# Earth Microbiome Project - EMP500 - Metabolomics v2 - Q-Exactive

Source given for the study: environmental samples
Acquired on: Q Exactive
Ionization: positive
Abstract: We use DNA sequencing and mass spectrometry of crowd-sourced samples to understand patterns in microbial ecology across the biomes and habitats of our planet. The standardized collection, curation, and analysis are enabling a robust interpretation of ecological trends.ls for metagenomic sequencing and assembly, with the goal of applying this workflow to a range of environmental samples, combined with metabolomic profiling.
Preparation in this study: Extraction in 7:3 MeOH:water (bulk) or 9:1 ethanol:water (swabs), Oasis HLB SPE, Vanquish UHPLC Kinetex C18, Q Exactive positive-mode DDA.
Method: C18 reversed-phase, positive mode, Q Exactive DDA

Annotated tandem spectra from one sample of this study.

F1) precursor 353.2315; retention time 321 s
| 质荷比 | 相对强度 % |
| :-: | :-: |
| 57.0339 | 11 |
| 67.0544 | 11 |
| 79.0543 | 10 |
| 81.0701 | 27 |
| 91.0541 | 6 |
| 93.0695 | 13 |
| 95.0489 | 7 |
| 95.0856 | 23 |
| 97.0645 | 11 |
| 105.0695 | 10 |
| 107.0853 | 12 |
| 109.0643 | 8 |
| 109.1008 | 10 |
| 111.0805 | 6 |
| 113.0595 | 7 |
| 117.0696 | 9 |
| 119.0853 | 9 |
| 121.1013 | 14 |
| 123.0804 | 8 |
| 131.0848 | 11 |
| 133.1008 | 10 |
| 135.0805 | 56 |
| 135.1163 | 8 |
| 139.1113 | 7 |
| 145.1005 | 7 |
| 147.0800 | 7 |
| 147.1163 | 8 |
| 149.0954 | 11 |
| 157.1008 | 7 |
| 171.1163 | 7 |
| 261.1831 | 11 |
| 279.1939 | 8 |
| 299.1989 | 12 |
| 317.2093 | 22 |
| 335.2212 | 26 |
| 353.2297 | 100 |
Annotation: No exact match. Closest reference: FA 18:2;O3 ([M+H-H2O]+ 311.2217), shifted by +42.0106 (+C2H2O). Ion formula C20H33O5+. The formula is firmer than the structure.
Peaks:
  67.0544 C5H7+
  79.0543 C6H7+
  81.0701 C6H9+
  91.0541 C7H7+
  93.0695 C7H9+
  95.0489 C6H7O+
  95.0856 C7H11+
  97.0645 C6H9O+
  105.0695 C8H9+
  107.0853 C8H11+
  109.0643 C7H9O+
  109.1008 C8H13+
  111.0805 C7H11O+
  117.0696 C9H9+
  119.0853 C9H11+
  123.0804 C8H11O+
  135.0805 C9H11O+
  139.1113 C9H15O+
  147.0800 C10H11O+
  149.0954 C10H13O+
  171.1163 C13H15+
  335.2212 C20H31O4+
  353.2297 C20H33O5+ precursor

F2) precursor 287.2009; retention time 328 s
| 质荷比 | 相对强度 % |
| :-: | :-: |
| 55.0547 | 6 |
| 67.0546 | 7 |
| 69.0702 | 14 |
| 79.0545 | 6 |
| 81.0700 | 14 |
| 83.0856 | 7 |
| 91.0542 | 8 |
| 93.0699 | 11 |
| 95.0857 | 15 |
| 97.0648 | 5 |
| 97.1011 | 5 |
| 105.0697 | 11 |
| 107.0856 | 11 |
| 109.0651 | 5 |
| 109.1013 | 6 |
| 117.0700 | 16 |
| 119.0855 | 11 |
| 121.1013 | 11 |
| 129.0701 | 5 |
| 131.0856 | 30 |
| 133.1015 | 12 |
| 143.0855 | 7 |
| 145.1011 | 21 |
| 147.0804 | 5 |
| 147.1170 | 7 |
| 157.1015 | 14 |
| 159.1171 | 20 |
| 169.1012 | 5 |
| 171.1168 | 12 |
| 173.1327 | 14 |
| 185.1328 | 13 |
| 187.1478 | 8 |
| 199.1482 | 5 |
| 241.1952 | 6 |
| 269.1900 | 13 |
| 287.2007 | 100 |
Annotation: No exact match. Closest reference: FA 18:4;O ([M+H-H2O]+ 275.2006), shifted by +12.0000 (+C). That gives C19H27O2+. The formula is firmer than the structure.
Peaks:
  55.0547 C4H7+
  67.0546 C5H7+
  69.0702 C5H9+
  79.0545 C6H7+
  81.0700 C6H9+
  83.0856 C6H11+
  91.0542 C7H7+
  93.0699 C7H9+
  95.0857 C7H11+
  97.0648 C6H9O+
  97.1011 C7H13+
  105.0697 C8H9+
  107.0856 C8H11+
  109.0651 C7H9O+
  109.1013 C8H13+
  117.0700 C9H9+
  119.0855 C9H11+
  129.0701 C10H9+
  143.0855 C11H11+
  147.0804 C10H11O+
  157.1015 C12H13+
  169.1012 C13H13+
  171.1168 C13H15+
  173.1327 C13H17+
  185.1328 C14H17+
  241.1952 C18H25+
  269.1900 C19H25O+
  287.2007 C19H27O2+ precursor

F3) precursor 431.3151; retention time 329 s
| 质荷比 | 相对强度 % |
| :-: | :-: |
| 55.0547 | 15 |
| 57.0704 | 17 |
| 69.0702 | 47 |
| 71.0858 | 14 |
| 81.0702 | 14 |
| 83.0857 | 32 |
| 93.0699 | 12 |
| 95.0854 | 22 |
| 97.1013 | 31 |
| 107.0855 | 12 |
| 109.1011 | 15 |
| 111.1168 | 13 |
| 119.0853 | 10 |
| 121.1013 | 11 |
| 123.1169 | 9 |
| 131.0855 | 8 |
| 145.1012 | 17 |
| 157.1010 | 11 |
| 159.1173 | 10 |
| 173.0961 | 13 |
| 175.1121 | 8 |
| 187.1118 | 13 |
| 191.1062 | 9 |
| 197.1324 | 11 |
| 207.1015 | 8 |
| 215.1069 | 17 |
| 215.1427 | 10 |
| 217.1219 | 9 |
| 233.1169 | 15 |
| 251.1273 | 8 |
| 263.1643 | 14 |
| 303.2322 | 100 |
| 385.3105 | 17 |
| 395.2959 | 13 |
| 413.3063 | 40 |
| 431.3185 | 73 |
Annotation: Unassigned.

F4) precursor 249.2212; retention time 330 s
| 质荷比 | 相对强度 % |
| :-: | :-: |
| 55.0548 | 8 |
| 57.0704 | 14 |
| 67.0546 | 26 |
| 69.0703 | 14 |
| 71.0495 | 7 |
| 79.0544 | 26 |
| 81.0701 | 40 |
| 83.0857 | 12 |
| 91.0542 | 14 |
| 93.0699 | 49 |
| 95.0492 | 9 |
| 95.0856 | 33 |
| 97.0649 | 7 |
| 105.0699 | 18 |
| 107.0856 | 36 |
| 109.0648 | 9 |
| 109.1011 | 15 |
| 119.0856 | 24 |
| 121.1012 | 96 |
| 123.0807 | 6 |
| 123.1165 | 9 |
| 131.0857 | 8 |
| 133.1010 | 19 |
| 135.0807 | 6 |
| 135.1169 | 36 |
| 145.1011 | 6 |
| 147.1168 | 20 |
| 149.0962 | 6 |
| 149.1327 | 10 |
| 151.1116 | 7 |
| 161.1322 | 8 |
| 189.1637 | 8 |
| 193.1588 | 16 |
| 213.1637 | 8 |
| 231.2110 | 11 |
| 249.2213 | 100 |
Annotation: Level 3: related to FA 18:4, with -CO (-27.9949 Da). Ion C17H29O+, neutral C17H28O.
Peaks:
  55.0548 C4H7+
  57.0704 C4H9+
  67.0546 C5H7+
  69.0703 C5H9+
  71.0495 C4H7O+
  79.0544 C6H7+
  81.0701 C6H9+
  83.0857 C6H11+
  91.0542 C7H7+
  93.0699 C7H9+
  95.0492 C6H7O+
  95.0856 C7H11+
  97.0649 C6H9O+
  105.0699 C8H9+
  107.0856 C8H11+
  109.0648 C7H9O+
  109.1011 C8H13+
  119.0856 C9H11+
  123.0807 C8H11O+
  151.1116 C10H15O+
  161.1322 C12H17+
  193.1588 C13H21O+
  231.2110 C17H27+
  249.2213 C17H29O+ precursor

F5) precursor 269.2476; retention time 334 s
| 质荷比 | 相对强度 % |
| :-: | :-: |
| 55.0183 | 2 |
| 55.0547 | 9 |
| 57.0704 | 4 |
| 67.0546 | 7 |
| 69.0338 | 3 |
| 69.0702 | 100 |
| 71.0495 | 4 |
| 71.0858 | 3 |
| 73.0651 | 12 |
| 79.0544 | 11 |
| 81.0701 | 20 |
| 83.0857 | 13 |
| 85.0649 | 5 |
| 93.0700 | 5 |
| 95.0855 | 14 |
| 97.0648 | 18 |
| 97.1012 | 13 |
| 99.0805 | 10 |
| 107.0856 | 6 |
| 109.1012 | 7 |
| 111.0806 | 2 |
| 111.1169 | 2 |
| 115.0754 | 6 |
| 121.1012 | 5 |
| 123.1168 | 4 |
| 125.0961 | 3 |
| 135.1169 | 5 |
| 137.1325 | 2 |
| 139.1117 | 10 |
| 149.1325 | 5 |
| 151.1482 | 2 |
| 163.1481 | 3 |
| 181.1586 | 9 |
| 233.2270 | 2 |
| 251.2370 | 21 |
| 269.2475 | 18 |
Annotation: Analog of FA 16:1; mass difference +14.0157, +CH2. Likely C17H32O2, observed as [M+H]+. Likely change: one more CH2 (methylated form or homolog). The link is tentative.
Peaks:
  55.0547 C4H7+
  57.0704 C4H9+
  67.0546 C5H7+
  69.0702 C5H9+
  71.0495 C4H7O+
  71.0858 C5H11+
  73.0651 C4H9O+
  79.0544 C6H7+
  81.0701 C6H9+
  83.0857 C6H11+
  85.0649 C5H9O+
  93.0700 C7H9+
  95.0855 C7H11+
  97.0648 C6H9O+
  97.1012 C7H13+
  99.0805 C6H11O+
  107.0856 C8H11+
  109.1012 C8H13+
  111.0806 C7H11O+
  111.1169 C8H15+
  125.0961 C8H13O+
  137.1325 C10H17+
  139.1117 C9H15O+
  151.1482 C11H19+
  181.1586 C12H21O+
  233.2270 C17H29+
  251.2370 C17H31O+
  269.2475 C17H33O2+ precursor

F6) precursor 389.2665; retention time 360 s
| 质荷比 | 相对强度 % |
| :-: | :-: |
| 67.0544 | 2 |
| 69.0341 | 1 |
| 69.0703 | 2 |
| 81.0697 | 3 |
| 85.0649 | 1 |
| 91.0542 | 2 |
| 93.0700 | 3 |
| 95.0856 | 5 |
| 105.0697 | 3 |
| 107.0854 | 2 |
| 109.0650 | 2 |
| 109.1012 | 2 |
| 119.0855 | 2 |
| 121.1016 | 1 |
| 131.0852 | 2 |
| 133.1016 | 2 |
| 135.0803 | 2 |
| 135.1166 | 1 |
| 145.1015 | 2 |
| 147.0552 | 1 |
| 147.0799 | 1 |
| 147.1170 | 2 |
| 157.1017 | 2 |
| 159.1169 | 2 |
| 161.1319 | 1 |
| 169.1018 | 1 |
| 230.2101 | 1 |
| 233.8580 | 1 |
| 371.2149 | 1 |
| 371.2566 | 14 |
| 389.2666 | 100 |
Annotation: Best ion formula, uncertain: C22H38NaO4+.
Peaks:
  67.0544 C5H7+
  69.0341 C4H5O+
  69.0703 C5H9+
  81.0697 C6H9+
  85.0649 C5H9O+
  91.0542 C7H7+
  93.0700 C7H9+
  95.0856 C7H11+
  105.0697 C8H9+
  107.0854 C8H11+
  109.0650 C7H9O+
  109.1012 C8H13+
  119.0855 C9H11+
  135.0803 C9H11O+
  147.0799 C10H11O+
  157.1017 C12H13+
  161.1319 C12H17+
  169.1018 C13H13+
  371.2566 C22H36NaO3+
  389.2666 C22H38NaO4+ precursor

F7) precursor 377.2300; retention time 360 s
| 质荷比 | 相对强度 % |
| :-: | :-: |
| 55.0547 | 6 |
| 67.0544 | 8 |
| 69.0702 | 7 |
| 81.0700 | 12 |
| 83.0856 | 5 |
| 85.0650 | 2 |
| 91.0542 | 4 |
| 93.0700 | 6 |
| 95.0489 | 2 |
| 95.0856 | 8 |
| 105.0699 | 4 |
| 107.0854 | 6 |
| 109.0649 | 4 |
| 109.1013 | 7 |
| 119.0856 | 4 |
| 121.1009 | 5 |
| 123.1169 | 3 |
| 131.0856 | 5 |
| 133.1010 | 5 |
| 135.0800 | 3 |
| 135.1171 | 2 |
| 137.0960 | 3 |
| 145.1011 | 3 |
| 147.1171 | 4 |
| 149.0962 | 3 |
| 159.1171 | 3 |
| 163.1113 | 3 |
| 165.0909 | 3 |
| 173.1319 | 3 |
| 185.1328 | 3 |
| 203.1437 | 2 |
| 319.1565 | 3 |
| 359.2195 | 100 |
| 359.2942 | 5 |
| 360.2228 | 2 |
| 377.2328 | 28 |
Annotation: C20H34NaO5+; most likely C20H34O5 as [M+Na]+. No structure assigned.
Peaks:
  55.0547 C4H7+
  67.0544 C5H7+
  69.0702 C5H9+
  81.0700 C6H9+
  83.0856 C6H11+
  93.0700 C7H9+
  95.0856 C7H11+
  107.0854 C8H11+
  109.0649 C7H9O+
  109.1013 C8H13+
  119.0856 C9H11+
  359.2195 C20H32NaO4+
  377.2328 C20H34NaO5+ precursor
Candidates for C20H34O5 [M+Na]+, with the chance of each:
  dinoprost, CCCCCC(O)C=CC1C(O)CC(O)C1CC=CCCCC(=O)O: 0.30
  5-F2c-IsoP, CCCCCC=CCC1C(O)CC(O)C1C=CC(O)CCCC(=O)O: 0.06
  other: 0.64

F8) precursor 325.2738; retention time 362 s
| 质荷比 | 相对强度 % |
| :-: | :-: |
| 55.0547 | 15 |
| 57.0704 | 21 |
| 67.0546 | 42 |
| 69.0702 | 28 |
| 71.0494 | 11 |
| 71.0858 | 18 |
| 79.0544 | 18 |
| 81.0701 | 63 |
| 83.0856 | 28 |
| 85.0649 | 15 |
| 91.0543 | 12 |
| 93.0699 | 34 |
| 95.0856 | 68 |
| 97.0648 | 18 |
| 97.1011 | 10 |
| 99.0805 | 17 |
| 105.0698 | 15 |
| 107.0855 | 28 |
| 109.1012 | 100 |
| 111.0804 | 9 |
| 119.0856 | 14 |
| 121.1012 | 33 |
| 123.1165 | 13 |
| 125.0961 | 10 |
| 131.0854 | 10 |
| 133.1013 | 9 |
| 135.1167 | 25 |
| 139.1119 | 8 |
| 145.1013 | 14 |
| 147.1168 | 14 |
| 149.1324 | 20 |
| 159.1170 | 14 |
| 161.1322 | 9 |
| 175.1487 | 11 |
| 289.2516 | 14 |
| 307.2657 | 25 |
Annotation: Level 3: related to FA 20:3;O2, with +H2 -O (-13.9793 Da). That gives C20H36O3 ([M+H]+). Likely change: a carbonyl reduced to CH2. Treat the relationship as a lead only.
Peaks:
  55.0547 C4H7+
  57.0704 C4H9+
  67.0546 C5H7+
  69.0702 C5H9+
  71.0494 C4H7O+
  71.0858 C5H11+
  79.0544 C6H7+
  81.0701 C6H9+
  83.0856 C6H11+
  91.0543 C7H7+
  93.0699 C7H9+
  95.0856 C7H11+
  97.0648 C6H9O+
  97.1011 C7H13+
  105.0698 C8H9+
  107.0855 C8H11+
  109.1012 C8H13+
  111.0804 C7H11O+
  119.0856 C9H11+
  139.1119 C9H15O+
  175.1487 C13H19+

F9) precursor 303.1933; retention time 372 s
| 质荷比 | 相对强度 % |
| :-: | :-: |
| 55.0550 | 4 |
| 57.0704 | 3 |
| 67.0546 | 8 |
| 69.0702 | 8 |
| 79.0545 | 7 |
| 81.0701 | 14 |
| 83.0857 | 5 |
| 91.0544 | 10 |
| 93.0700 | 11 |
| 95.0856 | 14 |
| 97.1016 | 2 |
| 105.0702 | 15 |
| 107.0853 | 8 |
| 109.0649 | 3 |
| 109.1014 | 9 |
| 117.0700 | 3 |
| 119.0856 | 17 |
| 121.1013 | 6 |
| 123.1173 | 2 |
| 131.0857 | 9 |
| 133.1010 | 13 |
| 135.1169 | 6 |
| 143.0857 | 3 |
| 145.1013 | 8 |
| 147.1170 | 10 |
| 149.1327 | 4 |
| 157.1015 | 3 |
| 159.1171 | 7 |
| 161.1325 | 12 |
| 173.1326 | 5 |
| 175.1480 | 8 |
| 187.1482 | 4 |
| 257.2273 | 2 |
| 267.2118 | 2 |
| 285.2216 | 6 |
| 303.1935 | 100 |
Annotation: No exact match. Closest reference: FA 18:3 ([M+Na]+ 301.2138), shifted by +1.9793 (+O -CH2). Ion C17H28NaO3+, neutral C17H28O3. The formula is firmer than the structure.
Peaks:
  55.0550 C4H7+
  57.0704 C4H9+
  67.0546 C5H7+
  69.0702 C5H9+
  79.0545 C6H7+
  81.0701 C6H9+
  83.0857 C6H11+
  91.0544 C7H7+
  93.0700 C7H9+
  95.0856 C7H11+
  105.0702 C8H9+
  107.0853 C8H11+
  109.0649 C7H9O+
  109.1014 C8H13+
  117.0700 C9H9+
  119.0856 C9H11+
  143.0857 C11H11+
  157.1015 C12H13+
  161.1325 C12H17+
  173.1326 C13H17+
  175.1480 C13H19+
  187.1482 C14H19+
  303.1935 C17H28NaO3+ precursor

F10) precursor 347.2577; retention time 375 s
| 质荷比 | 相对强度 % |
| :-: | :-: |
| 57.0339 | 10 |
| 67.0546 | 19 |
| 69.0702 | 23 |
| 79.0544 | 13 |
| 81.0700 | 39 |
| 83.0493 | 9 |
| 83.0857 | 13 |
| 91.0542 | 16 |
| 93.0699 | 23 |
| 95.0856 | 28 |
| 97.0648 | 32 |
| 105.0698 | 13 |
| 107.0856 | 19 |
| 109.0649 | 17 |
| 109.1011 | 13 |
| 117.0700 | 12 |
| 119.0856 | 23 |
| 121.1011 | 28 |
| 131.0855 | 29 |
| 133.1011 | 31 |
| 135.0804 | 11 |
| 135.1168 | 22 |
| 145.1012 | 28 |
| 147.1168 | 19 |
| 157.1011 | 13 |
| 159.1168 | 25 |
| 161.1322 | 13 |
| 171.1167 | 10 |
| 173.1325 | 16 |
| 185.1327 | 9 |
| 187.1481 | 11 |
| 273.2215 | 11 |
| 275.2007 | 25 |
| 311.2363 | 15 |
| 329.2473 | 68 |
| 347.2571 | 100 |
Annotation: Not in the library, but it fragments like Dihydrotestosterone (CC12CCC3C(CCC4CC(=O)CCC43C)C1CCC2O) offset by +56.0262 = +C3H4O. Ion C22H35O3+, neutral C22H34O3. Treat the relationship as a lead only.
Peaks:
  67.0546 C5H7+
  69.0702 C5H9+
  79.0544 C6H7+
  81.0700 C6H9+
  83.0857 C6H11+
  91.0542 C7H7+
  93.0699 C7H9+
  95.0856 C7H11+
  97.0648 C6H9O+
  105.0698 C8H9+
  107.0856 C8H11+
  109.1011 C8H13+
  117.0700 C9H9+
  119.0856 C9H11+
  135.0804 C9H11O+
  157.1011 C12H13+
  161.1322 C12H17+
  171.1167 C13H15+
  173.1325 C13H17+
  185.1327 C14H17+
  187.1481 C14H19+
  273.2215 C19H29O+
  311.2363 C22H31O+
  329.2473 C22H33O2+
  347.2571 C22H35O3+ precursor

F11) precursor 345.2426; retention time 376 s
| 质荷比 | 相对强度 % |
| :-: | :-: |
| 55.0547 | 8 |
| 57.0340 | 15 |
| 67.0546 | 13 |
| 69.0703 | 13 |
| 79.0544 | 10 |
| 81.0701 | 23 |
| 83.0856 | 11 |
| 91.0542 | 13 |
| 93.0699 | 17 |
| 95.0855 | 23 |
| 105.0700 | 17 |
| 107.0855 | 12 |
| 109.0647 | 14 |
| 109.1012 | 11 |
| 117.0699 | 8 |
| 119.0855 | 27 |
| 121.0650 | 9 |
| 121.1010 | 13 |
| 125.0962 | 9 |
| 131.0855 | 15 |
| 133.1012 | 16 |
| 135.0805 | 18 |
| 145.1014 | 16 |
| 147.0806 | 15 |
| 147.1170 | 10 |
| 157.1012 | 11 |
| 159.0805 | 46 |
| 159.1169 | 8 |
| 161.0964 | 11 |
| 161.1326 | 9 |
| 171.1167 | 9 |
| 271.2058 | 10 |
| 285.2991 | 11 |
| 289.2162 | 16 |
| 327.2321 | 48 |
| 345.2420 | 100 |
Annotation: Level 3: related to the [M+H-H2O]+ ion of Prostaglandin A1, CCCCCC(O)C=CC1C=CC(=O)C1CCCCCCC(=O)O, with +C2H2 (+26.0157 Da). Ion formula C22H33O3+. Treat the relationship as a lead only.
Peaks:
  55.0547 C4H7+
  67.0546 C5H7+
  69.0703 C5H9+
  79.0544 C6H7+
  81.0701 C6H9+
  83.0856 C6H11+
  91.0542 C7H7+
  93.0699 C7H9+
  95.0855 C7H11+
  105.0700 C8H9+
  107.0855 C8H11+
  109.0647 C7H9O+
  109.1012 C8H13+
  117.0699 C9H9+
  119.0855 C9H11+
  121.0650 C8H9O+
  135.0805 C9H11O+
  147.0806 C10H11O+
  157.1012 C12H13+
  159.0805 C11H11O+
  161.0964 C11H13O+
  161.1326 C12H17+
  171.1167 C13H15+
  327.2321 C22H31O2+
  345.2420 C22H33O3+ precursor

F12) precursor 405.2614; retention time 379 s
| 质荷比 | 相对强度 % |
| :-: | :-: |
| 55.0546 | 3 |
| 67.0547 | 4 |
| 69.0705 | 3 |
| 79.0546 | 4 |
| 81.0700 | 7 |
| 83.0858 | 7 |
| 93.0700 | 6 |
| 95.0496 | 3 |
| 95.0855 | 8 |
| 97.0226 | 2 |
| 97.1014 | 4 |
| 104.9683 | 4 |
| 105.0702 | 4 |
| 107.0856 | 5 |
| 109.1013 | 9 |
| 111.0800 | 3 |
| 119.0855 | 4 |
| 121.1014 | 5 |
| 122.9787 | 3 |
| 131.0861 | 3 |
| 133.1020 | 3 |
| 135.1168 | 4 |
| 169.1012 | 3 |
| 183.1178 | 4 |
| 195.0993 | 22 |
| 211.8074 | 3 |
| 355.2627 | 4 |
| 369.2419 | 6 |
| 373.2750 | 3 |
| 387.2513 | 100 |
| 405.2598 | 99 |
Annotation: C22H38NaO5+; most likely C22H38O5 as [M+Na]+. No structure assigned. Class: Fatty Acyls.
Peaks:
  81.0700 C6H9+
  83.0858 C6H11+
  93.0700 C7H9+
  95.0855 C7H11+
  107.0856 C8H11+
  109.1013 C8H13+
  119.0855 C9H11+
  195.0993 C9H16NaO3+
  387.2513 C22H36NaO4+
  405.2598 C22H38NaO5+ precursor
Candidates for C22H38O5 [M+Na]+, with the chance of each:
  CCCCCCC=CC1C(CC=CCCC(O)(O)C(=O)O)CCC1COC: 0.07
  15(R)-15-methyl Prostaglandin F2-alpha methyl ester, CCCCCC(C)(O)C=CC1C(O)CC(O)C1CC=CCCCC(=O)OC: 0.04
  CCCC(C)(C)CCC=CC1CCC(=O)C1CCCCCC(O)(O)C(=O)O: 0.04
  16,16-dimethyl Prostaglandin E1, CCCCC(C)(C)C(O)C=CC1C(O)CC(=O)C1CCCCCCC(=O)O: 0.03
  other: 0.82

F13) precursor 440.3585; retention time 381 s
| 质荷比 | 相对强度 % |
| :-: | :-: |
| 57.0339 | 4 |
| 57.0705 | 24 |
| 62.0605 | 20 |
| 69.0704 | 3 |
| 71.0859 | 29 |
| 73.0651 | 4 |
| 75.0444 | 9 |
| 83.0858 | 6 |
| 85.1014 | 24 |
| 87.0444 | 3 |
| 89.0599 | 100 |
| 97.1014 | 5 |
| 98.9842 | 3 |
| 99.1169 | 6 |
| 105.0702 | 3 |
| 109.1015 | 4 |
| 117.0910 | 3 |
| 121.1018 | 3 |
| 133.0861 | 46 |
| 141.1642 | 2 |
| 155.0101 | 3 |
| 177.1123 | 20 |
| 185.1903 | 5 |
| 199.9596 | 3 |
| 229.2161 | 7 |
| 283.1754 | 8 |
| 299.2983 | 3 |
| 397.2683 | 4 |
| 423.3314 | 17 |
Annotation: The ion is C22H50NO7+. Class: Organooxygen compounds.
Peaks:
  57.0705 C4H9+
  71.0859 C5H11+
  75.0444 C3H7O2+
  83.0858 C6H11+
  85.1014 C6H13+
  89.0599 C4H9O2+
  97.1014 C7H13+
  99.1169 C7H15+
  177.1123 C8H17O4+
  185.1903 C12H25O+
  229.2161 C14H29O2+
  283.1754 C12H27O7+
  423.3314 C22H47O7+

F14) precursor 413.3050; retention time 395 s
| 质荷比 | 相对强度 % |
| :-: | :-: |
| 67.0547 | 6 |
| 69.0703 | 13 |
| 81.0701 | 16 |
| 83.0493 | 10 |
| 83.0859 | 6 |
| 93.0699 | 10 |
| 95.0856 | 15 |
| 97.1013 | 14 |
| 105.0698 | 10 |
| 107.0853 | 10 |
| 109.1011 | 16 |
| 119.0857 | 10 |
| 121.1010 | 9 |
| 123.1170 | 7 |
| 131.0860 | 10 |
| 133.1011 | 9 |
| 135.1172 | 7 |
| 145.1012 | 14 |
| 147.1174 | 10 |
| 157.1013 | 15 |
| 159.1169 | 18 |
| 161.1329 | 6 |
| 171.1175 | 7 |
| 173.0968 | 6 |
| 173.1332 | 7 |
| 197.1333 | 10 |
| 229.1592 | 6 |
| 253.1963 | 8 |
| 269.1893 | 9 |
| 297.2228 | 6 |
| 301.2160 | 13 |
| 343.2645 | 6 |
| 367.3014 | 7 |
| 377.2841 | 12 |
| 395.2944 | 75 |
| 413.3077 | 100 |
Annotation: Unassigned.

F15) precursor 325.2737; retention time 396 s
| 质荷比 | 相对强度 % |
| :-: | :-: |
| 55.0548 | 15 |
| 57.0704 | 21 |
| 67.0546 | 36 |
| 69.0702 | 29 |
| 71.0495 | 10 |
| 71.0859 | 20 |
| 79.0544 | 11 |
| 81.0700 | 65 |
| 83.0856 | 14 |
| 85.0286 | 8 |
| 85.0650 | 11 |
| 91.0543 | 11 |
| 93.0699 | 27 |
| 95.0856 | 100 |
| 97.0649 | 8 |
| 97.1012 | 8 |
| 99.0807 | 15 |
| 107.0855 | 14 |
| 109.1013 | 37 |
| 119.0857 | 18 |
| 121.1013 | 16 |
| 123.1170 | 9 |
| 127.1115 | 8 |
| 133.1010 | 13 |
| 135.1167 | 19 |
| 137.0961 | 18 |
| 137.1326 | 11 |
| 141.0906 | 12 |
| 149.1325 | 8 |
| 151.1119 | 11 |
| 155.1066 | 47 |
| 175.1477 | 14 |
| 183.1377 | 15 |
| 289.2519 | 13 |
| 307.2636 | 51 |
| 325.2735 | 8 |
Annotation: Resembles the [M+H]+ spectrum of FA 20:3;O2 (m/z 339.2530); the precursor differs by +H2 -O. Likely C20H36O3, observed as [M+H]+. Most simply a carbonyl reduced to CH2, position undetermined. The scaffold is a hypothesis.
Peaks:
  55.0548 C4H7+
  57.0704 C4H9+
  67.0546 C5H7+
  69.0702 C5H9+
  71.0495 C4H7O+
  71.0859 C5H11+
  79.0544 C6H7+
  81.0700 C6H9+
  83.0856 C6H11+
  85.0286 C4H5O2+
  91.0543 C7H7+
  93.0699 C7H9+
  95.0856 C7H11+
  97.0649 C6H9O+
  97.1012 C7H13+
  107.0855 C8H11+
  109.1013 C8H13+
  119.0857 C9H11+
  137.0961 C9H13O+
  137.1326 C10H17+
  175.1477 C13H19+
  289.2519 C20H33O+
  325.2735 C20H37O3+ precursor

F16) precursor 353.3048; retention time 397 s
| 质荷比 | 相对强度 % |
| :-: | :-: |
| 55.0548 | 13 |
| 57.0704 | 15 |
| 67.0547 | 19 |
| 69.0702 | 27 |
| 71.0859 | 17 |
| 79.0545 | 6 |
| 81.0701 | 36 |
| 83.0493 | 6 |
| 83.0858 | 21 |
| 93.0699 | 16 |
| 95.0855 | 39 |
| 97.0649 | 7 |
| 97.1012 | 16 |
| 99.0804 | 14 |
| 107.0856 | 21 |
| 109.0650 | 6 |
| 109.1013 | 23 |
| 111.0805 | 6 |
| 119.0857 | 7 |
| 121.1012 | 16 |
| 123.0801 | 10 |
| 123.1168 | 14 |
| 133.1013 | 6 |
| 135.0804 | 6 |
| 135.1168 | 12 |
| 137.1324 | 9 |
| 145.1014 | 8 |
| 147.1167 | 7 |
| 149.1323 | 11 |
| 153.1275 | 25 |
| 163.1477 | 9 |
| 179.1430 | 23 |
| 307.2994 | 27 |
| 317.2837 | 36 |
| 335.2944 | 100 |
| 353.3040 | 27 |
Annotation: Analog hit: FA 22:1 | [M+H]+ | delta +13.9793 | +O -H2. Formula C22H40O3, [M+H]+. Suggests CH2 oxidized to a carbonyl. Treat the relationship as a lead only.
Peaks:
  55.0548 C4H7+
  57.0704 C4H9+
  67.0547 C5H7+
  69.0702 C5H9+
  71.0859 C5H11+
  81.0701 C6H9+
  83.0493 C5H7O+
  83.0858 C6H11+
  93.0699 C7H9+
  95.0855 C7H11+
  97.0649 C6H9O+
  97.1012 C7H13+
  99.0804 C6H11O+
  107.0856 C8H11+
  109.0650 C7H9O+
  109.1013 C8H13+
  111.0805 C7H11O+
  123.0801 C8H11O+
  135.0804 C9H11O+
  137.1324 C10H17+
  163.1477 C12H19+
  179.1430 C12H19O+
  317.2837 C22H37O+
  335.2944 C22H39O2+
  353.3040 C22H41O3+ precursor

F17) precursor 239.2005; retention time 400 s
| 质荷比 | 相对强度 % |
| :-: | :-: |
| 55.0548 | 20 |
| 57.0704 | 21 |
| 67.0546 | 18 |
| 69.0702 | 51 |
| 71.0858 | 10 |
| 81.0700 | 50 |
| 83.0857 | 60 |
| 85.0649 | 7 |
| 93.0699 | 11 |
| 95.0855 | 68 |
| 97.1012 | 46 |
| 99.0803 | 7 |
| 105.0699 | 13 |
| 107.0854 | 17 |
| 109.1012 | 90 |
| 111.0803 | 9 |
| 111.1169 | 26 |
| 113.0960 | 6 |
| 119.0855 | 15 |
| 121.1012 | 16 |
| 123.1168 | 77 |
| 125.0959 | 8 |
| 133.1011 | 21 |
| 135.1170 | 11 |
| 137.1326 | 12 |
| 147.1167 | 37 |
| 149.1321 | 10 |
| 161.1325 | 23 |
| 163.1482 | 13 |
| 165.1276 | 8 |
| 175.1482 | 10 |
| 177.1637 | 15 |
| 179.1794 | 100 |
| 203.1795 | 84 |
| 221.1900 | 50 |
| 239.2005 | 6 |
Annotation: The ion is C15H27O2+.
Peaks:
  55.0548 C4H7+
  57.0704 C4H9+
  67.0546 C5H7+
  69.0702 C5H9+
  71.0858 C5H11+
  81.0700 C6H9+
  83.0857 C6H11+
  85.0649 C5H9O+
  93.0699 C7H9+
  95.0855 C7H11+
  97.1012 C7H13+
  99.0803 C6H11O+
  105.0699 C8H9+
  107.0854 C8H11+
  109.1012 C8H13+
  111.0803 C7H11O+
  111.1169 C8H15+
  113.0960 C7H13O+
  119.0855 C9H11+
  125.0959 C8H13O+
  137.1326 C10H17+
  161.1325 C12H17+
  163.1482 C12H19+
  165.1276 C11H17O+
  175.1482 C13H19+
  177.1637 C13H21+
  179.1794 C13H23+
  203.1795 C15H23+
  221.1900 C15H25O+
  239.2005 C15H27O2+ precursor

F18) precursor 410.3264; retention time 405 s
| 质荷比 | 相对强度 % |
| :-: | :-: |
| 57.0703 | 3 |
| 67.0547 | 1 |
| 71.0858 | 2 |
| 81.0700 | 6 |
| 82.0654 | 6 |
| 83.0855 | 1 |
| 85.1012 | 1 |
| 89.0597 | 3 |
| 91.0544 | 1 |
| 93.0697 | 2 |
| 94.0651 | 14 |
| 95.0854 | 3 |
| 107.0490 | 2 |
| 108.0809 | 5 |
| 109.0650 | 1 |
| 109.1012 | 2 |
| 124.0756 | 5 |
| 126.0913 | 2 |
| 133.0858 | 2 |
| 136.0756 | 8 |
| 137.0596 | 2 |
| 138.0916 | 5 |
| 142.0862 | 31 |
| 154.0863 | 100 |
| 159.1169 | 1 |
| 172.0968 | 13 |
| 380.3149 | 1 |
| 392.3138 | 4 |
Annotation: The ion is C24H44NO4+.
Peaks:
  81.0700 C6H9+
  82.0654 C5H8N+
  94.0651 C6H8N+
  108.0809 C7H10N+
  124.0756 C7H10NO+
  136.0756 C8H10NO+
  138.0916 C8H12NO+
  142.0862 C7H12NO2+
  154.0863 C8H12NO2+
  172.0968 C8H14NO3+
